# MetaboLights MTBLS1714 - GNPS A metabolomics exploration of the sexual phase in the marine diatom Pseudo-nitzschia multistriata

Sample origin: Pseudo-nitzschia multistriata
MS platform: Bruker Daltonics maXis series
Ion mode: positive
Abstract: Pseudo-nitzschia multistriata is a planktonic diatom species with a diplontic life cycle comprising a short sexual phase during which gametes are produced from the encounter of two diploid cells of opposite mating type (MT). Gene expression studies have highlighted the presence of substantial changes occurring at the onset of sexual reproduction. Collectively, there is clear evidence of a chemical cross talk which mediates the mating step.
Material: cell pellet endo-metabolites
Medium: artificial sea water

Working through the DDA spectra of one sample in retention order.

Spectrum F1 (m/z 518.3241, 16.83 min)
    60.081  3
    71.073  4
    86.096  23 C5H12N+
    98.984  4
    104.107  62 C5H14NO+
    105.111  3
    125.000  19 C2H6O4P+
    166.063  2
    184.074  100 C5H15NO4P+
    185.077  5
    258.110  3
    500.314  7 C26H47NO6P+
    518.325  23 C26H49NO7P+ precursor
Interpretation: LPC 18:3, C26H48NO7P, [M+H]+; lysophosphatidylcholine by its class-specific fragments. The chain is known only by its carbons and double bonds.

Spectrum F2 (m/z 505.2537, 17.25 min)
    176.992  41 C3H7NaO5P+
    184.073  5
    195.003  100 C3H9NaO6P+
    196.007  5
    269.040  6
    311.258  24 C19H35O3+
    312.261  6
    351.251  6 C19H36NaO4+
    413.206  15 C19H35NaO6P+
    431.218  8
    487.243  7 C22H41NaO8P+
    505.253  93 C22H43NaO9P+ precursor
Interpretation: [M+Na]+ of LPG 16:1, C22H43O9P.

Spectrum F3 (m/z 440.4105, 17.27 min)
    62.060  4 C2H8NO+
    84.081  5 C5H10N+
    85.064  8 C5H9O+
    102.091  8 C5H12NO+
    283.263  22 C18H35O2+
    284.267  4
    300.289  17 C18H38NO2+
    301.293  3
    340.321  68 C21H42NO2+
    341.325  16
    440.410  100 C27H54NO3+ precursor
Interpretation: Ion C27H54NO3+, likely [M+H]+ of C27H53NO3; structure open. Likely class: Fatty Acyls.
Possible structures for C27H53NO3 [M+H]+ (probability): CCCCCCCCCCCCCCCC(=O)OCCN1C(C)(C)CC(O)CC1(C)C (in silico) (0.20) | none of these (0.80)

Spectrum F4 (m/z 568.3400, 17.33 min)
    86.097  13 C5H12N+
    125.000  12 C2H6O4P+
    184.073  100 C5H15NO4P+
    185.077  6
Interpretation: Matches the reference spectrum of LPC 22:6: C30H50NO7P, ion [M+H]+. Compound class: lysophosphatidylcholine.

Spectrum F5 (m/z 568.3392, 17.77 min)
    71.073  3
    86.097  26 C5H12N+
    98.984  3
    104.107  72 C5H14NO+
    105.111  5
    125.000  20 C2H6O4P+
    184.074  100 C5H15NO4P+
    185.077  5
    226.953  6
    550.329  5 C30H49NO6P+
    568.340  26 C30H51NO7P+ precursor
Interpretation: [M+H]+ of LPC 22:6, C30H50NO7P (rule-based lipid annotation). Double-bond position and branching are not determined.

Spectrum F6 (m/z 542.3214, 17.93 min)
    67.054  12 C5H7+
    69.070  5 C5H9+
    71.073  6
    81.070  6 C6H9+
    86.096  29 C5H12N+
    93.070  5 C7H9+
    95.085  8 C7H11+
    104.107  9 C5H14NO+
    146.982  93 C2H5NaO4P+
    184.073  20
    337.274  31 C21H37O3+
    338.277  7
    359.256  11 C21H36NaO3+
    483.248  100 C23H41NaO7P+
    484.252  28
    485.255  5
    542.322  53 C26H50NNaO7P+ precursor
Interpretation: Ion C26H50NNaO7P+, likely [M+Na]+ of C26H50NO7P; structure open. Likely class: Glycerophospholipids.

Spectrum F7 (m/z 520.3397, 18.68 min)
    71.073  4
    86.096  19 C5H12N+
    98.984  3
    104.107  57 C5H14NO+
    105.111  3
    125.000  19 C2H6O4P+
    184.074  100 C5H15NO4P+
    185.077  5
    258.110  2
    502.328  6 C26H49NO6P+
    520.340  22 C26H51NO7P+ precursor
Interpretation: Level 3: LPC 18:2 | C26H50NO7P | [M+H]+. The chain is known only by its carbons and double bonds.

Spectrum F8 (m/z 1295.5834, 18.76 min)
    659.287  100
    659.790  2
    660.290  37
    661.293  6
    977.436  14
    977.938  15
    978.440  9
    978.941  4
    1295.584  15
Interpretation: No confident match or formula.

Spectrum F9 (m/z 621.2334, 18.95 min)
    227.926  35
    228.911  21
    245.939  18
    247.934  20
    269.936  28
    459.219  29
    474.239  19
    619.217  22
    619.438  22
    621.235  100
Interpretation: Unknown.

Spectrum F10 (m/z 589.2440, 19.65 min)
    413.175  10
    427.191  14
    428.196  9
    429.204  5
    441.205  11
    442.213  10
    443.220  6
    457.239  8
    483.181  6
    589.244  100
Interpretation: No confident match or formula.

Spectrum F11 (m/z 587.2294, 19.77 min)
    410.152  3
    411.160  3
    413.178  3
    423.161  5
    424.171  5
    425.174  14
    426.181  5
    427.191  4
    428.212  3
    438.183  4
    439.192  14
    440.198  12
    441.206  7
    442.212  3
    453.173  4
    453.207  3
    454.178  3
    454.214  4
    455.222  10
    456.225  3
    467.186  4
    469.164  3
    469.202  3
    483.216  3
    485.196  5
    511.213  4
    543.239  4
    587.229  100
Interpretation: Not annotated.

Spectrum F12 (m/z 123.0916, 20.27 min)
    77.039  10 C6H5+
    79.054  10 C6H7+
    83.060  14 C4H7N2+
    106.065  14 C7H8N+
    107.073  10 C7H9N+•
    123.092  100 C7H11N2+ precursor
Interpretation: Ion C7H11N2+, likely [M+H]+ of C7H10N2; structure open.
Possible structures for C7H10N2 [M+H]+ (probability): 3,4-Diaminotoluene, Cc1ccc(N)c(N)c1 (0.09) | 2,4-Diaminotoluene, Cc1ccc(N)cc1N (0.04) | none of these (0.87)
